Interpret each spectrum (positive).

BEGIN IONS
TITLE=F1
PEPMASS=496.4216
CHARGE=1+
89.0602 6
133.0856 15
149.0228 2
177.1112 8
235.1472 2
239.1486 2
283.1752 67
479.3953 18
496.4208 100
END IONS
Likely formula C26H54O7 ([M+NH4]+, ion C26H58NO7+). Class: Organooxygen compounds. Confidence 0.99. tR 143 s.
Ranked candidates for C26H54O7 [M+NH4]+: 3,6,9,12,15,18-Hexaoxadotriacontan-1-ol, CCCCCCCCCCCCCCOCCOCCOCCOCCOCCOCCO: 0.30; CCCCCCCCCCCCC(C)OCCOCCOCCOCCOCCOCCO (in silico): 0.07; none of these: 0.63
Fragment ions: 496.4208 = precursor; 479.3953 = C26H55O7+ (NH3 lost); 283.1752 = C12H27O7+

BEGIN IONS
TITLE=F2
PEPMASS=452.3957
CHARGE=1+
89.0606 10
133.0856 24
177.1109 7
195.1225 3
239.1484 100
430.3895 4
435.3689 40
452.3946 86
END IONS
Likely formula C24H50O6 ([M+NH4]+, ion C24H54NO6+). Class: Organooxygen compounds. Confidence 0.98. tR 149 s.
Ranked candidates for C24H50O6 [M+NH4]+: CCCCCCCCCCCCCCOCCOCCOCCOCCOCCO: 0.43; CCCCCCCCCCCCC(C)OCCOCCOCCOCCOCCO (in silico): 0.05; none of these: 0.52
Fragment ions: 452.3946 = precursor; 435.3689 = C24H51O6+ (NH3 lost); 239.1484 = C10H23O6+

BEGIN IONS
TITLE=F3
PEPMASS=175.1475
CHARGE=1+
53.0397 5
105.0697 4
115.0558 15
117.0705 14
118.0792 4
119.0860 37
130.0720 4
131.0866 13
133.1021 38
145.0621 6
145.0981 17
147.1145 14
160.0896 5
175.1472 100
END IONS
Ion formula C13H19+; adduct and structure open. Confidence 0.91. tR 159 s.
Fragment ions: 175.1472 = precursor; 133.1021 = C10H13+ (C3H6 lost); 131.0866 = C10H11+ (C3H8 lost); 119.0860 = C9H11+ (C4H8 lost); 117.0705 = C9H9+ (C4H10 lost); 105.0697 = C8H9+ (C5H10 lost); 53.0397 = C4H5+

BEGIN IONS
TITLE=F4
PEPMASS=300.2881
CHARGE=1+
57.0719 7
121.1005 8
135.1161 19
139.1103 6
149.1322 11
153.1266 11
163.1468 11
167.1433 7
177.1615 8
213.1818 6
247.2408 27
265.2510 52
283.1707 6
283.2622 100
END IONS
Ion formula C18H38NO2+; adduct and structure open. Confidence 1.00. tR 182 s.
Fragment ions: 283.2622 = C18H35O2+ (NH3 lost); 265.2510 = C18H33O+ (H2O + NH3 lost); 247.2408 = C18H31+ (2 H2O + NH3 lost); 163.1468 = C12H19+; 153.1266 = C10H17O+; 149.1322 = C11H17+; 135.1161 = C10H15+; 121.1005 = C9H13+

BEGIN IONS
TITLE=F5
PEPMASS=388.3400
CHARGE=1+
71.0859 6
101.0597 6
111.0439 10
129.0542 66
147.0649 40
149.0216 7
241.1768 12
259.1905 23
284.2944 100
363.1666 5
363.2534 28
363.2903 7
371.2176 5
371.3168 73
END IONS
Ion formula C22H46NO4+; adduct and structure open. Confidence 1.00. tR 205 s.
Fragment ions: 371.3168 = C22H43O4+ (NH3 lost); 284.2944 = C18H38NO+; 259.1905 = C14H27O4+; 147.0649 = C6H11O4+; 129.0542 = C6H9O3+; 111.0439 = C6H7O2+; 101.0597 = C5H9O2+; 71.0859 = C5H11+

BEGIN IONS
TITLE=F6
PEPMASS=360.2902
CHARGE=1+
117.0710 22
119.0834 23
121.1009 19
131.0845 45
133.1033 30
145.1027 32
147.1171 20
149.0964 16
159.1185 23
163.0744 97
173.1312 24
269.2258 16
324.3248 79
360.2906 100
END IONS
Ion formula C23H38NO2+; adduct and structure open. Confidence 0.97. tR 223 s.
Fragment ions: 360.2906 = precursor; 269.2258 = C20H29+ (C3H9NO2 lost); 173.1312 = C13H17+; 163.0744 = C10H11O2+; 149.0964 = C10H13O+; 147.1171 = C11H15+; 131.0845 = C10H11+; 121.1009 = C9H13+; 117.0710 = C9H9+

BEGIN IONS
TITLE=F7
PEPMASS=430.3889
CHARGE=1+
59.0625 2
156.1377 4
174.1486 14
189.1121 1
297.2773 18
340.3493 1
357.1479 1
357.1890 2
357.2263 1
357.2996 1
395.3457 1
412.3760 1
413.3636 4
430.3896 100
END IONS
Ion formula C25H52NO4+; adduct and structure open. Confidence 1.00. tR 248 s.
Fragment ions: 430.3896 = precursor; 413.3636 = C25H49O4+ (NH3 lost); 412.3760 = C25H50NO3+ (H2O lost); 357.2996 = C21H41O4+ (C4H11N lost); 297.2773 = C19H37O2+; 189.1121 = C9H17O4+; 174.1486 = C9H20NO2+; 156.1377 = C9H18NO+

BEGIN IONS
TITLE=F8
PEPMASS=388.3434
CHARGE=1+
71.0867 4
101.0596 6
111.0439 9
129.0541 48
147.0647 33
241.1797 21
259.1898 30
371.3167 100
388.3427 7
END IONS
Ion formula C22H46NO4+; adduct and structure open. Class: Fatty Acyls. Confidence 1.00. tR 250 s.
Fragment ions: 388.3427 = precursor; 371.3167 = C22H43O4+ (NH3 lost); 259.1898 = C14H27O4+; 147.0647 = C6H11O4+; 129.0541 = C6H9O3+; 111.0439 = C6H7O2+; 101.0596 = C5H9O2+

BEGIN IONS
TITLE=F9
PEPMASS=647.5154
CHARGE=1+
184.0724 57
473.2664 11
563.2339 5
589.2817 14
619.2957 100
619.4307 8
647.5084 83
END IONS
Lipid: SM 30:1;O2 (C35H71N2O6P, [M+H]+). tR 256 s.
Fragment ions: 647.5084 = precursor; 184.0724 = C5H15NO4P+

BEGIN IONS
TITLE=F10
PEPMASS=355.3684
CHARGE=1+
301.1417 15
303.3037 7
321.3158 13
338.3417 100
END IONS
Ion formula C22H47N2O+; adduct and structure open. Confidence 0.97. tR 270 s.
Fragment ions: 338.3417 = C22H44NO+ (NH3 lost)

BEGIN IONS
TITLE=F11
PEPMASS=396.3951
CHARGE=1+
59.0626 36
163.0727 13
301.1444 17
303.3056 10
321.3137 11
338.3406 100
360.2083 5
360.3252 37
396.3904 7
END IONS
Ion formula C24H50N3O+; adduct and structure open. Another ion of the same compound would help confirm this. Confidence 0.91. tR 271 s.
Fragment ions: 396.3904 = precursor; 338.3406 = C22H44NO+ (C2H6N2 lost); 303.3056 = C22H39+ (C2H11N3O lost)

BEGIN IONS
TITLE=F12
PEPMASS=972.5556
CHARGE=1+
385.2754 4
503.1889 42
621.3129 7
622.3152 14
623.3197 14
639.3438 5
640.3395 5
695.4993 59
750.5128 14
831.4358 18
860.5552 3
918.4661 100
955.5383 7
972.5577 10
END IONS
Level 3: PI 44:12 | C53H79O13P | [M+NH4]+. tR 280 s.
Fragment ions: 972.5577 = precursor; 955.5383 = C53H80O13P+ (NH3 lost); 640.3395 = C36H51NO7P+; 639.3438 = C37H52O7P+; 622.3152 = C32H49NO9P+

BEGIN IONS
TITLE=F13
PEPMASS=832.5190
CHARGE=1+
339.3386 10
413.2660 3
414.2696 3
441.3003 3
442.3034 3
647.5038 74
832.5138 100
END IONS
Ion formula C46H75NO10P+; adduct and structure open. Class: Glycerophospholipids. Confidence 0.98. tR 295 s.

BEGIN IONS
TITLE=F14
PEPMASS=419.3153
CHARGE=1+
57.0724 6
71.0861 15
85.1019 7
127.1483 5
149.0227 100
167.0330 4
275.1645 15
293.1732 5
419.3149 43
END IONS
Ion formula C26H43O4+; adduct and structure open. Confidence 0.99. tR 295 s.
Fragment ions: 419.3149 = precursor; 293.1732 = C17H25O4+; 275.1645 = C17H23O3+; 149.0227 = C8H5O3+; 127.1483 = C9H19+; 85.1019 = C6H13+; 71.0861 = C5H11+

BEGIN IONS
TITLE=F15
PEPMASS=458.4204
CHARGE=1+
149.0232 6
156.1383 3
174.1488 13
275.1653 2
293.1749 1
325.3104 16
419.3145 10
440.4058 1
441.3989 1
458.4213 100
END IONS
Ion formula C27H56NO4+; adduct and structure open. Class: Fatty Acyls. Confidence 0.91. tR 296 s.
Ranked candidates for C27H55NO4 [M+H]+: CCCCCCCCCCCCCCCCCC(=O)OCCCN(CC(C)O)CC(C)O (in silico): 0.12; none of these: 0.88
Fragment ions: 458.4213 = precursor; 325.3104 = C21H41O2+; 174.1488 = C9H20NO2+; 156.1383 = C9H18NO+

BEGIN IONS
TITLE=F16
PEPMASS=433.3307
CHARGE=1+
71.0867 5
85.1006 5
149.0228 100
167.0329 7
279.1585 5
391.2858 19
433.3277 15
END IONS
Ion formula C27H45O4+; adduct and structure open. Confidence 1.00. tR 304 s.
Fragment ions: 433.3277 = precursor; 391.2858 = C24H39O4+ (C3H6 lost); 279.1585 = C16H23O4+; 167.0329 = C8H7O4+; 149.0228 = C8H5O3+; 85.1006 = C6H13+; 71.0867 = C5H11+

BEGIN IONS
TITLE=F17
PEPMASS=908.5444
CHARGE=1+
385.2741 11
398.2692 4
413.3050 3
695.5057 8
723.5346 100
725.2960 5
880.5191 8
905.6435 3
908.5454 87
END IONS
[M+H]+ of PS 46:12, C52H78NO10P (rule-based lipid annotation). tR 305 s.
Fragment ions: 908.5454 = precursor; 880.5191 = C50H75NO10P+ (C2H4 lost)

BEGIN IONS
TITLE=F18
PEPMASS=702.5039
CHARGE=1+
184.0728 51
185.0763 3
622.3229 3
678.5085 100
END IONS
Fragments are those of a phosphatidylcholine. Mass fits PC 30:2, C38H72NO8P, as [M+H]+. tR 307 s.
Fragment ions: 184.0728 = C5H15NO4P+

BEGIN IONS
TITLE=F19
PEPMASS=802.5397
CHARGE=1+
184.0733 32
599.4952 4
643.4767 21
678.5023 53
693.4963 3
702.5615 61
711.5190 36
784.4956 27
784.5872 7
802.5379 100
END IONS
Level 3: PC 38:8 | C46H76NO8P | [M+H]+. tR 307 s.
Fragment ions: 802.5379 = precursor; 643.4767 = C43H63O4+; 184.0733 = C5H15NO4P+

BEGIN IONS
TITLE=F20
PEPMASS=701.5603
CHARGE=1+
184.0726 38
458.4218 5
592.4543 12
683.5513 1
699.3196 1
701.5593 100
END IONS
sphingomyelin; SM 34:2;O2; C39H77N2O6P; [M+H]+. tR 309 s.
Fragment ions: 701.5593 = precursor; 184.0726 = C5H15NO4P+

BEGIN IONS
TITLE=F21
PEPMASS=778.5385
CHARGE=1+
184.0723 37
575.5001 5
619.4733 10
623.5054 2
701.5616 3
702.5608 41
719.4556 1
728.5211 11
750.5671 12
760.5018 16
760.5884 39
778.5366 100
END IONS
Level 3: PC 36:6 | C44H76NO8P | [M+H]+. tR 313 s.
Fragment ions: 778.5366 = precursor; 728.5211 = C40H75NO8P+ (C4H2 lost); 575.5001 = C37H67O4+; 184.0723 = C5H15NO4P+

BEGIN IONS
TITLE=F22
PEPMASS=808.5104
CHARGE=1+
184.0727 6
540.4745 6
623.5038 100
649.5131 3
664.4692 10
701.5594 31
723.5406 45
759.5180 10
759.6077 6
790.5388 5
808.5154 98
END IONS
[M+H]+ of PS 38:6, C44H74NO10P (rule-based lipid annotation). tR 314 s.
Fragment ions: 808.5154 = precursor; 664.4692 = C38H67NO6P+

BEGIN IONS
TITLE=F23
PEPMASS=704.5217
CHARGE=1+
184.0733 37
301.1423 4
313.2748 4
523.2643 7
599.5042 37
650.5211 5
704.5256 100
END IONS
[M+H]+ of PC 30:1, C38H74NO8P (rule-based lipid annotation). tR 316 s.
Fragment ions: 704.5256 = precursor; 313.2748 = C19H37O3+; 184.0733 = C5H15NO4P+

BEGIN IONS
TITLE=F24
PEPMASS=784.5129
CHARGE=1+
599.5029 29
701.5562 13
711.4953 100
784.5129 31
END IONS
Ion formula C42H75NO10P+; adduct and structure open. Class: Glycerophospholipids. Confidence 0.92. tR 320 s.
Fragment ions: 784.5129 = precursor; 711.4953 = C40H72O8P+ (C2H3NO2 lost); 599.5029 = C39H67O4+

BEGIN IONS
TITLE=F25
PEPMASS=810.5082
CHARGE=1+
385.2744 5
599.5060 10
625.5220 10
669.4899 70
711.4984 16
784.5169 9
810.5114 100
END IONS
Lipid: PE 42:11 (C47H72NO8P, [M+H]+). tR 320 s.
Fragment ions: 810.5114 = precursor; 711.4984 = C47H67O5+ (H6NO3P lost); 669.4899 = C45H65O4+

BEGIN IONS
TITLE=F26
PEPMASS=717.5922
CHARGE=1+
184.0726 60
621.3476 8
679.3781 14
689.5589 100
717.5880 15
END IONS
Lipid: SM 35:1;O2 (C40H81N2O6P, [M+H]+). tR 322 s.
Fragment ions: 717.5880 = precursor; 689.5589 = C38H78N2O6P+ (C2H4 lost); 184.0726 = C5H15NO4P+

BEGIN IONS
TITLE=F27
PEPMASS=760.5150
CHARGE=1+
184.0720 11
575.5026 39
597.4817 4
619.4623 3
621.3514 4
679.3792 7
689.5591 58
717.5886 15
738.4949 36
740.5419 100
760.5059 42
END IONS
Fragments are those of a phosphatidylserine. Mass fits PS 34:2, C40H74NO10P, as [M+H]+. tR 322 s.
Fragment ions: 760.5059 = precursor; 575.5026 = C37H67O4+

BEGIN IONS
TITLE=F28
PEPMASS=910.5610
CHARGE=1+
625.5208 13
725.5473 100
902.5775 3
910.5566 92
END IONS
PS 46:11, C52H80NO10P, [M+H]+; phosphatidylserine by its class-specific fragments. tR 323 s.

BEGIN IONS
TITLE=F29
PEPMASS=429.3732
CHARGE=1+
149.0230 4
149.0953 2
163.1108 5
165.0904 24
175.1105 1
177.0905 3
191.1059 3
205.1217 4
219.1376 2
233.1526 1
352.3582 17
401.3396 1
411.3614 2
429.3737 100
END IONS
Ion formula C29H49O2+; adduct and structure open. Confidence 0.99. tR 324 s.
Ranked candidates: Cc1c(C)c2c(c(C)c1O)C=CC(C)(CCCC(C)CCCC(C)CCCC(C)C)O2 as [M+H]+: 0.12; Tocopherylquinone, CC1=C(C)C(=O)C(CCC(C)(O)CCCC(C)CCCC(C)CCCC(C)C)=C(C)C1=O as [M+H-H2O]+: 0.09; Cc1c(C)c2c(c(C)c1O)CCC(C)(CCCC(C)CCCC(C)CCCC(C)(C)O)O2 as [M+H-H2O]+: 0.04; 13-hydroxy-alpha-tocopherol, Cc1c(C)c2c(c(C)c1O)CCC(C)(CCCC(C)CCCC(C)CCCC(C)CO)O2 as [M+H-H2O]+: 0.03; none of these: 0.72
Fragment ions: 429.3737 = precursor; 411.3614 = C29H47O+ (H2O lost); 401.3396 = C27H45O2+ (C2H4 lost); 233.1526 = C15H21O2+; 219.1376 = C14H19O2+; 205.1217 = C13H17O2+; 191.1059 = C12H15O2+; 177.0905 = C11H13O2+; 175.1105 = C12H15O+; 165.0904 = C10H13O2+; 163.1108 = C11H15O+; 149.0953 = C10H13O+

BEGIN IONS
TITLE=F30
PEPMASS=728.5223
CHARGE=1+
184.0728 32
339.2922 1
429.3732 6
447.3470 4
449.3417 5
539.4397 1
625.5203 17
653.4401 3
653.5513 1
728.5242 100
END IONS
PC 32:3, C40H74NO8P, [M+H]+; phosphatidylcholine by its class-specific fragments. tR 325 s.
Fragment ions: 728.5242 = precursor; 539.4397 = C29H64O6P+; 447.3470 = C28H47O4+; 429.3732 = C29H49O2+; 184.0728 = C5H15NO4P+

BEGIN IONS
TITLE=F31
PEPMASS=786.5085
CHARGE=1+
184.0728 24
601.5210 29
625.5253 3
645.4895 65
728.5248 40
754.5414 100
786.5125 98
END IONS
Level 4: C45H73NO8P+. tR 325 s.
Fragment ions: 786.5125 = precursor; 645.4895 = C43H65O4+; 601.5210 = C39H69O4+; 184.0728 = C5H15NO4P+

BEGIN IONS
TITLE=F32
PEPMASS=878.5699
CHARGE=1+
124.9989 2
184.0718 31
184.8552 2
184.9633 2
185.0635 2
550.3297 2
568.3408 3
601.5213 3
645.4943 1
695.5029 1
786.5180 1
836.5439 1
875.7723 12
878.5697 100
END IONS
phosphatidylcholine; PC 44:12; C52H80NO8P; [M+H]+. tR 326 s.
Fragment ions: 878.5697 = precursor; 786.5180 = C49H73NO5P+ (C3H8O3 lost); 601.5213 = C39H69O4+; 550.3297 = C30H49NO6P+; 124.9989 = C2H6O4P+

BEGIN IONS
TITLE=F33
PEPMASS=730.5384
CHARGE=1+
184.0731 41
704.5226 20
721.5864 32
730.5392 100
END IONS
Fragments are those of a phosphatidylcholine. Mass fits PC 32:2, C40H76NO8P, as [M+H]+. tR 327 s.
Fragment ions: 730.5392 = precursor; 704.5226 = C38H75NO8P+ (C2H2 lost); 184.0731 = C5H15NO4P+

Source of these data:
Species: Mus musculus
Material: retinal tissue
Method: QTOF positive mode
Genotype: ABCA1/ABCG1 double knockout, RPE specific (Tyrosinase Cre)
Time: 1 year old
Sex: male
Title: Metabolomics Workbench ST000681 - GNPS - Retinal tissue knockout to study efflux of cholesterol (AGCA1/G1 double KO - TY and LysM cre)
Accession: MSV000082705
